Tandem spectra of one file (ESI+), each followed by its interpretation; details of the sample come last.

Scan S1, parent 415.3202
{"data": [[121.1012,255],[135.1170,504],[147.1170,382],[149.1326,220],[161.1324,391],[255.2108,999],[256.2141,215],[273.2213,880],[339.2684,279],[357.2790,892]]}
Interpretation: Composition C27H43O3+; not identified further. (p = 0.99). It comes off at 5.9 min.
Assigned peaks: m/z 121.1012 C9H13+ | m/z 135.1170 C10H15+ | m/z 147.1170 C11H15+ | m/z 149.1326 C11H17+ | m/z 161.1324 C12H17+ | m/z 255.2108 C19H27+ | m/z 273.2213 C19H29O+ | m/z 339.2684 C24H35O+ loss of C3H8O2 | m/z 357.2790 C24H37O2+ loss of C3H6O

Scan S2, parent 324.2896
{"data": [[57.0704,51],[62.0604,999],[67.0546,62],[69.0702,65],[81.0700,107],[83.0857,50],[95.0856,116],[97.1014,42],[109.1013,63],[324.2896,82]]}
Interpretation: Lipid NAE 18:2 (C20H37NO2, [M+H]+); chains and positions are not fixed. (p = 0.97). It comes off at 5.9 min.
Assigned peaks: m/z 57.0704 C4H9+ | m/z 62.0604 C2H8NO+ | m/z 67.0546 C5H7+ | m/z 69.0702 C5H9+ | m/z 81.0700 C6H9+ | m/z 83.0857 C6H11+ | m/z 95.0856 C7H11+ | m/z 97.1014 C7H13+ | m/z 109.1013 C8H13+ | m/z 324.2896 precursor

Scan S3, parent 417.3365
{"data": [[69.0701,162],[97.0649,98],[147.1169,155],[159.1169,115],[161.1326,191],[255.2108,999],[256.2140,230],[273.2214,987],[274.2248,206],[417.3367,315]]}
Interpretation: Tentative: Tigogenin (C27H44O3, [M+H]+), CC1CCC2(OC1)OC1CC3C4CCC5CC(O)CCC5(C)C4CCC3(C)C1C2C, or a close isomer. It comes off at 7.1 min.
Assigned peaks: m/z 69.0701 C5H9+ | m/z 97.0649 C6H9O+ | m/z 147.1169 C11H15+ | m/z 159.1169 C12H15+ | m/z 161.1326 C12H17+ | m/z 255.2108 C19H27+ | m/z 273.2214 C19H29O+ | m/z 417.3367 precursor

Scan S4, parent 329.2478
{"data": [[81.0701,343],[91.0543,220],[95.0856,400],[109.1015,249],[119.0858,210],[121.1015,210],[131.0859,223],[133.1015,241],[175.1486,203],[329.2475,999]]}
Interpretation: Composition C22H33O2+; not identified further. Likely class: Fatty Acyls. (p = 1.00). It comes off at 6.5 min.
Assigned peaks: m/z 81.0701 C6H9+ | m/z 91.0543 C7H7+ | m/z 95.0856 C7H11+ | m/z 109.1015 C8H13+ | m/z 119.0858 C9H11+ | m/z 121.1015 C9H13+ | m/z 131.0859 C10H11+ | m/z 133.1015 C10H13+ | m/z 175.1486 C13H19+ | m/z 329.2475 precursor

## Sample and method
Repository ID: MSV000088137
